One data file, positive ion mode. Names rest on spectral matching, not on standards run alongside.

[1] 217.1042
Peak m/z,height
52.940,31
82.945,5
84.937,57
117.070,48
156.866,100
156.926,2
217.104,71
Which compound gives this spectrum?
Unassigned.

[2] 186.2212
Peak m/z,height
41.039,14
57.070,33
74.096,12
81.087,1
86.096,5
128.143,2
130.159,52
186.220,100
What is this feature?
Tributylamine, C12H27N, [M+H]+, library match (level 2). SMILES CCCCN(CCCC)CCCC. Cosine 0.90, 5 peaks.
Peak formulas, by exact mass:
57.070 = C4H9+
74.096 = C4H12N+
86.096 = C5H12N+
128.143 = C8H18N+ (loss of C4H10)
130.159 = C8H20N+ (loss of C4H8)
186.220 = precursor

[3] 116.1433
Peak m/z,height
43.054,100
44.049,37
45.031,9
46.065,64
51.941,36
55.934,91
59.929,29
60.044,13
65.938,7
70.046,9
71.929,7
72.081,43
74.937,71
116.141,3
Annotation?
Likely formula C7H17N ([M+H]+, ion C7H18N+).
Peak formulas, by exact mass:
43.054 = C3H7+ (loss of C4H11N)
44.049 = C2H6N+ (loss of C5H12)
46.065 = C2H8N+ (loss of C5H10)
72.081 = C4H10N+ (loss of C3H8)
Ranked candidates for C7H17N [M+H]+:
N,N-dimethylpentan-1-amine, CCCCCN(C)C 0.10
not listed 0.90

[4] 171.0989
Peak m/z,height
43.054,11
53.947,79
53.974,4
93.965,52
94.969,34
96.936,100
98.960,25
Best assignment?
Unknown.

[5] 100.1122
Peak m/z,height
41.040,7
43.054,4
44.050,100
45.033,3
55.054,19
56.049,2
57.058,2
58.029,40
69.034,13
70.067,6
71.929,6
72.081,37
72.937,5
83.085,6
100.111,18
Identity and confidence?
Likely formula C6H13N ([M+H]+, ion C6H14N+).
Peak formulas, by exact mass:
44.050 = C2H6N+ (loss of C4H8)
55.054 = C4H7+ (loss of C2H7N)
72.081 = C4H10N+ (loss of C2H4)
83.085 = C6H11+ (loss of NH3)
100.111 = precursor
Ranked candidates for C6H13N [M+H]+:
CC1CCCCN1 0.13
Cyclohexylamine, NC1CCCCC1 0.06
2,5-dimethylpyrrolidine, CC1CCC(C)N1 0.03
not listed 0.78

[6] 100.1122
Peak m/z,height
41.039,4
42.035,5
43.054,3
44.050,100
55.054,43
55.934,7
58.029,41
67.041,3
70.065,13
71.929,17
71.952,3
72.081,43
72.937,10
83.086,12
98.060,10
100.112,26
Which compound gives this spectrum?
Likely formula C6H13N ([M+H]+, ion C6H14N+).
Peak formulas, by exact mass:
41.039 = C3H5+ (loss of C3H9N)
44.050 = C2H6N+ (loss of C4H8)
55.054 = C4H7+ (loss of C2H7N)
70.065 = C4H8N+ (loss of C2H6)
72.081 = C4H10N+ (loss of C2H4)
83.086 = C6H11+ (loss of NH3)
100.112 = precursor
Ranked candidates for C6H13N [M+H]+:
CC1CCCCN1 0.13
Cyclohexylamine, NC1CCCCC1 0.06
2,5-dimethylpyrrolidine, CC1CCC(C)N1 0.03
not listed 0.78

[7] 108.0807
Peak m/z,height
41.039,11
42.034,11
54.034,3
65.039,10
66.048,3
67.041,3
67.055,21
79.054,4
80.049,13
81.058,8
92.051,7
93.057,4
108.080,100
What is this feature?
Level 3: C7H9N | [M+H]+ | 2,6-Dimethylpyridine or isomer | Cc1cccc(C)n1. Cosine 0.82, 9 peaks.
Peak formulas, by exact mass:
41.039 = C3H5+ (loss of C4H5N)
42.034 = C2H4N+ (loss of C5H6)
65.039 = C5H5+ (loss of C2H5N)
67.055 = C5H7+ (loss of C2H3N)
79.054 = C6H7+ (loss of CH3N)
80.049 = C5H6N+ (loss of C2H4)
93.057 = C6H7N+•
108.080 = precursor

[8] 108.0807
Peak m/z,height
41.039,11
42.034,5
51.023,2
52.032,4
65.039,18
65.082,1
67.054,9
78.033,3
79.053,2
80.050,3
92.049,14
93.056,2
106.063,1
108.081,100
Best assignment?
Neutral formula C7H9N ([M+H]+); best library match 2,6-Dimethylpyridine, SMILES Cc1cccc(C)n1. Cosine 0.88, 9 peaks.
Peak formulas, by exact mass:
41.039 = C3H5+ (loss of C4H5N)
42.034 = C2H4N+ (loss of C5H6)
65.039 = C5H5+ (loss of C2H5N)
67.054 = C5H7+ (loss of C2H3N)
79.053 = C6H7+ (loss of CH3N)
80.050 = C5H6N+ (loss of C2H4)
92.049 = C6H6N+ (loss of CH4)
108.081 = precursor

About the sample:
Species: Homo sapiens
Mass spectrometer: 6545 Q-TOF LC/MS
Data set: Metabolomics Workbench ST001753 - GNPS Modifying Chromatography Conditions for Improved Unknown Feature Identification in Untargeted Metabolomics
